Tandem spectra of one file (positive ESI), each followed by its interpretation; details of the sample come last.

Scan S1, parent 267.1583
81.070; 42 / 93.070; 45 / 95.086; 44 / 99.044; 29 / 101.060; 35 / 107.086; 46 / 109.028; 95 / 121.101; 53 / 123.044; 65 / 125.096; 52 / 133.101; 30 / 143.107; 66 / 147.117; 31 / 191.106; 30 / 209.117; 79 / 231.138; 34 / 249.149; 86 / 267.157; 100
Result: Composition C15H23O4+; not identified further. Confidence 0.99. RT 232 s.
Fragment ions: 81.070 = C6H9+; 93.070 = C7H9+; 95.086 = C7H11+; 99.044 = C5H7O2+; 101.060 = C5H9O2+; 107.086 = C8H11+; 109.028 = C6H5O2+; 123.044 = C7H7O2+; 143.107 = C8H15O2+; 147.117 = C11H15+; 191.106 = C12H15O2+; 209.117 = C12H17O3+; 231.138 = C15H19O2+; 249.149 = C15H21O3+; 267.157 = C15H23O4+ precursor

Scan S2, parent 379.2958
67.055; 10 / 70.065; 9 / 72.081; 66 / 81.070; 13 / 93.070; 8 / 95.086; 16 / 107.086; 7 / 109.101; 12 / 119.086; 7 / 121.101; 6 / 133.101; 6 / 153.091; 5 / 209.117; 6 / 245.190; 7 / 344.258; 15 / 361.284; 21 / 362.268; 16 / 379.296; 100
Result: Likely formula C22H38N2O3 ([M+H]+, ion C22H39N2O3+). Confidence 0.82. RT 232 s.
Fragment ions: 67.055 = C5H7+; 70.065 = C4H8N+; 72.081 = C4H10N+; 81.070 = C6H9+; 93.070 = C7H9+; 95.086 = C7H11+; 107.086 = C8H11+; 109.101 = C8H13+; 119.086 = C9H11+; 153.091 = C9H13O2+; 209.117 = C12H17O3+; 245.190 = C17H25O+; 344.258 = C22H34NO2+; 361.284 = C22H37N2O2+; 362.268 = C22H36NO3+; 379.296 = C22H39N2O3+ precursor

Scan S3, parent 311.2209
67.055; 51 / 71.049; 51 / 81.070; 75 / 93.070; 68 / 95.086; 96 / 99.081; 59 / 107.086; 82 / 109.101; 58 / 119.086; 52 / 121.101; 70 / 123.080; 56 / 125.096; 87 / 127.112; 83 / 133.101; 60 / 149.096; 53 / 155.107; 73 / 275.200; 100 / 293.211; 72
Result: Composition C18H31O4+; not identified further. Confidence 1.00. RT 234 s.
Fragment ions: 67.055 = C5H7+; 71.049 = C4H7O+; 81.070 = C6H9+; 93.070 = C7H9+; 95.086 = C7H11+; 99.081 = C6H11O+; 107.086 = C8H11+; 109.101 = C8H13+; 119.086 = C9H11+; 127.112 = C8H15O+; 149.096 = C10H13O+; 155.107 = C9H15O2+; 275.200 = C18H27O2+; 293.211 = C18H29O3+

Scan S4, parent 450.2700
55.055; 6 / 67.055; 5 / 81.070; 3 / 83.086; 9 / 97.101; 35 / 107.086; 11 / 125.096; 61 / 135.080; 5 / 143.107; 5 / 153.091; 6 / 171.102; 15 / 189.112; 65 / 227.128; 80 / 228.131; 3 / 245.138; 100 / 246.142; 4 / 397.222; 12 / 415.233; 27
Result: Ion formula probably C21H40NO9+. RT 235 s.
Fragment ions: 55.055 = C4H7+; 67.055 = C5H7+; 83.086 = C6H11+; 97.101 = C7H13+; 107.086 = C8H11+; 135.080 = C9H11O+; 143.107 = C8H15O2+; 153.091 = C9H13O2+; 171.102 = C9H15O3+; 189.112 = C9H17O4+; 227.128 = C12H19O4+; 245.138 = C12H21O5+; 397.222 = C21H33O7+; 415.233 = C21H35O8+

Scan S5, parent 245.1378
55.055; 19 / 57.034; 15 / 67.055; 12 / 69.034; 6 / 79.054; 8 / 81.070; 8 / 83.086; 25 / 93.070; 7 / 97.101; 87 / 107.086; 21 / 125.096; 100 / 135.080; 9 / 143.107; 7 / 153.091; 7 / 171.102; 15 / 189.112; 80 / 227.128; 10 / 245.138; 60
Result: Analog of Diethyl 2-methyl-3-oxosuccinate (CCOC(=O)C(=O)C(C)C(=O)OCC); mass difference +42.0470, +C3H6. (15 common, 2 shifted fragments) Formula C12H20O5, [M+H]+. The scaffold is a hypothesis. May be an in-source fragment of S4. RT 236 s.
Fragment ions: 55.055 = C4H7+; 57.034 = C3H5O+; 67.055 = C5H7+; 69.034 = C4H5O+; 79.054 = C6H7+; 81.070 = C6H9+; 83.086 = C6H11+; 93.070 = C7H9+; 97.101 = C7H13+; 107.086 = C8H11+; 135.080 = C9H11O+; 153.091 = C9H13O2+; 171.102 = C9H15O3+; 189.112 = C9H17O4+; 245.138 = C12H21O5+ precursor

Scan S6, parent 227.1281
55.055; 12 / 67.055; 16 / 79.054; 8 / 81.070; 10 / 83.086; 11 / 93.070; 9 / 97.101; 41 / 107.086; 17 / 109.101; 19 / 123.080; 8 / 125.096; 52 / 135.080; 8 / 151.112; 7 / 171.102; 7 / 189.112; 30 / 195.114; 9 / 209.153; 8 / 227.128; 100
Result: Composition C12H19O4+; not identified further. May be an in-source fragment. Confidence 1.00. RT 236 s.
Fragment ions: 55.055 = C4H7+; 67.055 = C5H7+; 79.054 = C6H7+; 81.070 = C6H9+; 83.086 = C6H11+; 93.070 = C7H9+; 97.101 = C7H13+; 107.086 = C8H11+; 109.101 = C8H13+; 135.080 = C9H11O+; 151.112 = C10H15O+; 171.102 = C9H15O3+; 189.112 = C9H17O4+; 227.128 = C12H19O4+ precursor

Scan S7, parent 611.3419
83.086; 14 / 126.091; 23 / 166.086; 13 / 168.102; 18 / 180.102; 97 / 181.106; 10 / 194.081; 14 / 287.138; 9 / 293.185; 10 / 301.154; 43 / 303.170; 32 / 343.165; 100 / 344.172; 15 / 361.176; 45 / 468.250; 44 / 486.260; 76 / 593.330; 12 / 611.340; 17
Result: Likely formula C33H46N4O7 ([M+H]+, ion C33H47N4O7+). Likely class: Tetrapyrroles and derivatives. Confidence 0.95. RT 240 s.
Fragment ions: 83.086 = C6H11+; 126.091 = C7H12NO+; 166.086 = C9H12NO2+; 168.102 = C9H14NO2+; 180.102 = C10H14NO2+; 194.081 = C10H12NO3+; 287.138 = C16H19N2O3+; 293.185 = C16H25N2O3+; 301.154 = C17H21N2O3+; 303.170 = C17H23N2O3+; 343.165 = C19H23N2O4+; 344.172 = C16H26NO7+; 361.176 = C19H25N2O5+; 468.250 = C26H34N3O5+; 486.260 = C26H36N3O6+; 593.330 = C33H45N4O6+; 611.340 = C33H47N4O7+ precursor

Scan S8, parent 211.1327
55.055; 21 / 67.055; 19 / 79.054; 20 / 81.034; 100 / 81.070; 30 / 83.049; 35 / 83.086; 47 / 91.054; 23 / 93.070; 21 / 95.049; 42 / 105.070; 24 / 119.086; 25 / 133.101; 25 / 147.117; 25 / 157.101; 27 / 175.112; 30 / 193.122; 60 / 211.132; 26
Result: Composition C12H19O3+; not identified further. Confidence 1.00. RT 241 s.
Fragment ions: 55.055 = C4H7+; 67.055 = C5H7+; 79.054 = C6H7+; 81.034 = C5H5O+; 81.070 = C6H9+; 83.049 = C5H7O+; 83.086 = C6H11+; 91.054 = C7H7+; 93.070 = C7H9+; 95.049 = C6H7O+; 105.070 = C8H9+; 119.086 = C9H11+; 147.117 = C11H15+; 157.101 = C12H13+; 175.112 = C12H15O+; 193.122 = C12H17O2+; 211.132 = C12H19O3+ precursor

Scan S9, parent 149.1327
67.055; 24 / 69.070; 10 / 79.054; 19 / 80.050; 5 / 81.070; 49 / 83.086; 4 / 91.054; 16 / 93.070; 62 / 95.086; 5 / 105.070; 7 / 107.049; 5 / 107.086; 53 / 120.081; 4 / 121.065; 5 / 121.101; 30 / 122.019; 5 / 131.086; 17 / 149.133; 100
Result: Composition C11H17+; not identified further. Confidence 1.00. RT 242 s.
Fragment ions: 67.055 = C5H7+; 69.070 = C5H9+; 79.054 = C6H7+; 81.070 = C6H9+; 83.086 = C6H11+; 91.054 = C7H7+; 93.070 = C7H9+; 95.086 = C7H11+; 105.070 = C8H9+; 107.086 = C8H11+; 149.133 = C11H17+ precursor

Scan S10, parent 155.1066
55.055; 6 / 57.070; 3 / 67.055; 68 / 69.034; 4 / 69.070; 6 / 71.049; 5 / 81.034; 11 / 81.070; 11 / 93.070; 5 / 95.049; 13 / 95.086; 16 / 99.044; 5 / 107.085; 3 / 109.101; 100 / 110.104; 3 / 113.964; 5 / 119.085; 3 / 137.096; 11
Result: Composition C9H15O2+; not identified further. Confidence 1.00. RT 242 s.
Fragment ions: 55.055 = C4H7+; 67.055 = C5H7+; 69.070 = C5H9+; 71.049 = C4H7O+; 81.034 = C5H5O+; 81.070 = C6H9+; 93.070 = C7H9+; 95.049 = C6H7O+; 95.086 = C7H11+; 99.044 = C5H7O2+; 109.101 = C8H13+; 137.096 = C9H13O+

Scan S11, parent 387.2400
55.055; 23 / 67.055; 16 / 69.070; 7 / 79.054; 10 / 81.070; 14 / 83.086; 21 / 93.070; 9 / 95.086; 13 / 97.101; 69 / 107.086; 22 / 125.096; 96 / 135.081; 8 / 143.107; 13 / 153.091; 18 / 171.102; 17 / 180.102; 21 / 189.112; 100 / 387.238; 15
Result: Composition C20H35O7+; not identified further. Confidence 1.00. RT 243 s.
Fragment ions: 55.055 = C4H7+; 67.055 = C5H7+; 69.070 = C5H9+; 79.054 = C6H7+; 81.070 = C6H9+; 83.086 = C6H11+; 93.070 = C7H9+; 95.086 = C7H11+; 97.101 = C7H13+; 107.086 = C8H11+; 135.081 = C9H11O+; 143.107 = C8H15O2+; 153.091 = C9H13O2+; 171.102 = C9H15O3+; 189.112 = C9H17O4+; 387.238 = C20H35O7+ precursor

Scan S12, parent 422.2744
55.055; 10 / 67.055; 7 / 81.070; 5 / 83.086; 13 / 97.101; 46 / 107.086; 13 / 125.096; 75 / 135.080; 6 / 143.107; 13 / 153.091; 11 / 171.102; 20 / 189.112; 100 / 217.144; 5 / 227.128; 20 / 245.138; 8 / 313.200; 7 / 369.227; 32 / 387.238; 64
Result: Likely formula C20H36O8 ([M+NH4]+, ion C20H40NO8+). Confidence 0.99. RT 246 s.
Fragment ions: 55.055 = C4H7+; 67.055 = C5H7+; 81.070 = C6H9+; 83.086 = C6H11+; 97.101 = C7H13+; 107.086 = C8H11+; 135.080 = C9H11O+; 143.107 = C8H15O2+; 153.091 = C9H13O2+; 171.102 = C9H15O3+; 189.112 = C9H17O4+; 217.144 = C11H21O4+; 227.128 = C12H19O4+; 245.138 = C12H21O5+; 313.200 = C17H29O5+; 369.227 = C20H33O6+; 387.238 = C20H35O7+

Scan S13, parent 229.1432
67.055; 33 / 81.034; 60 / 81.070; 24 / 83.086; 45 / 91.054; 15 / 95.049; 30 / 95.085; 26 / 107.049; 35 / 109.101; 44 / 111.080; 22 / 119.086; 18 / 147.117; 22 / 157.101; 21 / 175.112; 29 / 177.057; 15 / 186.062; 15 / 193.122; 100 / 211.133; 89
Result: Composition C12H21O4+; not identified further. Confidence 1.00. RT 247 s.
Fragment ions: 67.055 = C5H7+; 81.034 = C5H5O+; 81.070 = C6H9+; 83.086 = C6H11+; 91.054 = C7H7+; 95.049 = C6H7O+; 95.085 = C7H11+; 107.049 = C7H7O+; 109.101 = C8H13+; 111.080 = C7H11O+; 119.086 = C9H11+; 147.117 = C11H15+; 157.101 = C12H13+; 175.112 = C12H15O+; 193.122 = C12H17O2+; 211.133 = C12H19O3+

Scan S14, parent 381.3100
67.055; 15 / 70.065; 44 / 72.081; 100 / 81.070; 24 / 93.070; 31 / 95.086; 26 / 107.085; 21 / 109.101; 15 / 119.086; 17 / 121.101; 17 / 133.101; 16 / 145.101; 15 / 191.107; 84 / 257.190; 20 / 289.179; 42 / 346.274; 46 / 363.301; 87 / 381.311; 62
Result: Ion formula probably C22H41N2O3+. Confidence 0.69. RT 249 s.
Fragment ions: 67.055 = C5H7+; 70.065 = C4H8N+; 72.081 = C4H10N+; 81.070 = C6H9+; 93.070 = C7H9+; 95.086 = C7H11+; 107.085 = C8H11+; 109.101 = C8H13+; 119.086 = C9H11+; 145.101 = C11H13+; 191.107 = C12H15O2+; 346.274 = C22H36NO2+; 363.301 = C22H39N2O2+; 381.311 = C22H41N2O3+ precursor

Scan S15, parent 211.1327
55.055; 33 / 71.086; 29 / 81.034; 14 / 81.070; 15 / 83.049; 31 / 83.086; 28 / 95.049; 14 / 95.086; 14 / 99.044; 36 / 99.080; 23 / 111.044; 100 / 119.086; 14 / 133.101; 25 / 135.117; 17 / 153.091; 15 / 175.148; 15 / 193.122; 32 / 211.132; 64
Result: Composition C12H19O3+; not identified further. Confidence 1.00. RT 251 s.
Fragment ions: 55.055 = C4H7+; 71.086 = C5H11+; 81.034 = C5H5O+; 81.070 = C6H9+; 83.049 = C5H7O+; 83.086 = C6H11+; 95.049 = C6H7O+; 95.086 = C7H11+; 99.044 = C5H7O2+; 99.080 = C6H11O+; 111.044 = C6H7O2+; 119.086 = C9H11+; 135.117 = C10H15+; 153.091 = C9H13O2+; 193.122 = C12H17O2+; 211.132 = C12H19O3+ precursor

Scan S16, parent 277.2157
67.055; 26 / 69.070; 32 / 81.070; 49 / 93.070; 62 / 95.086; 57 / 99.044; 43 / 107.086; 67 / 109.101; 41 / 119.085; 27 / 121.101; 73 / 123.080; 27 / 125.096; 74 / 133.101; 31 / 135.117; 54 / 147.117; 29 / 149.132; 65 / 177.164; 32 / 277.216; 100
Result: Composition C18H29O2+; not identified further. Confidence 1.00. RT 260 s.
Fragment ions: 67.055 = C5H7+; 69.070 = C5H9+; 81.070 = C6H9+; 93.070 = C7H9+; 95.086 = C7H11+; 99.044 = C5H7O2+; 107.086 = C8H11+; 109.101 = C8H13+; 119.085 = C9H11+; 135.117 = C10H15+; 147.117 = C11H15+; 149.132 = C11H17+; 177.164 = C13H21+; 277.216 = C18H29O2+ precursor

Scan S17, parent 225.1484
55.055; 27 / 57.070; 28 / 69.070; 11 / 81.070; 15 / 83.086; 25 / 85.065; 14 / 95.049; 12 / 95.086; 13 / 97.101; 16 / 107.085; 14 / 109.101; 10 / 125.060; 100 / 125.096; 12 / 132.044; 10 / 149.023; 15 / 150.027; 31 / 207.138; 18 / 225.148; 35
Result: Composition C13H21O3+; not identified further. Confidence 1.00. RT 263 s.
Fragment ions: 55.055 = C4H7+; 57.070 = C4H9+; 69.070 = C5H9+; 81.070 = C6H9+; 83.086 = C6H11+; 85.065 = C5H9O+; 95.049 = C6H7O+; 95.086 = C7H11+; 97.101 = C7H13+; 107.085 = C8H11+; 109.101 = C8H13+; 125.060 = C7H9O2+; 207.138 = C13H19O2+; 225.148 = C13H21O3+ precursor

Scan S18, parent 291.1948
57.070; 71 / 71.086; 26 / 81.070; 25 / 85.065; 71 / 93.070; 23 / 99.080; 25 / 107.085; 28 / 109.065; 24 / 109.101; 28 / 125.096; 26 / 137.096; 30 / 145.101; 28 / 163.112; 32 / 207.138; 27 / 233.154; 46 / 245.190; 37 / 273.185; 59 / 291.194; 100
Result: Composition C18H27O3+; not identified further. Confidence 0.99. RT 266 s.
Fragment ions: 57.070 = C4H9+; 71.086 = C5H11+; 81.070 = C6H9+; 85.065 = C5H9O+; 93.070 = C7H9+; 99.080 = C6H11O+; 107.085 = C8H11+; 109.065 = C7H9O+; 109.101 = C8H13+; 137.096 = C9H13O+; 145.101 = C11H13+; 163.112 = C11H15O+; 207.138 = C13H19O2+; 233.154 = C15H21O2+; 245.190 = C17H25O+; 273.185 = C18H25O2+; 291.194 = C18H27O3+ precursor

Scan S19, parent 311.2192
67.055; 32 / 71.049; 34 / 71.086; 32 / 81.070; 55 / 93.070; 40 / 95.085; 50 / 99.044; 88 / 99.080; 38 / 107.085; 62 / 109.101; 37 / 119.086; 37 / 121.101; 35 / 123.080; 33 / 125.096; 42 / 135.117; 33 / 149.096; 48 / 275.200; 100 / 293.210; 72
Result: The ion is best explained as C18H31O4+. RT 267 s.
Fragment ions: 67.055 = C5H7+; 71.049 = C4H7O+; 71.086 = C5H11+; 81.070 = C6H9+; 93.070 = C7H9+; 95.085 = C7H11+; 99.044 = C5H7O2+; 99.080 = C6H11O+; 107.085 = C8H11+; 109.101 = C8H13+; 119.086 = C9H11+; 135.117 = C10H15+; 149.096 = C10H13O+; 275.200 = C18H27O2+; 293.210 = C18H29O3+

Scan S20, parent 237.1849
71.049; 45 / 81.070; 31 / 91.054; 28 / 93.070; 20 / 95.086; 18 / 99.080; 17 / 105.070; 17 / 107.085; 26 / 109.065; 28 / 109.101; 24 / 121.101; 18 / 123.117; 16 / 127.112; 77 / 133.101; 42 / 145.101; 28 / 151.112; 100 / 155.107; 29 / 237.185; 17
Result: Composition C15H25O2+; not identified further. Confidence 1.00. RT 268 s.
Fragment ions: 71.049 = C4H7O+; 81.070 = C6H9+; 91.054 = C7H7+; 93.070 = C7H9+; 95.086 = C7H11+; 99.080 = C6H11O+; 105.070 = C8H9+; 107.085 = C8H11+; 109.065 = C7H9O+; 109.101 = C8H13+; 123.117 = C9H15+; 127.112 = C8H15O+; 151.112 = C10H15O+; 155.107 = C9H15O2+; 237.185 = C15H25O2+ precursor

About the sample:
Source: Homo sapiens
Instrument: Q Exactive
Preparation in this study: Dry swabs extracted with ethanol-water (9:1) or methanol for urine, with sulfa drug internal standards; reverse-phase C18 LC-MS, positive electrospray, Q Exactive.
Clinical group: healthy
Method: C18 positive ESI, Q Exactive
Material: feces
Extract: ethanol-water (9:1)
Dataset: Amerindians UrbanizationGradient
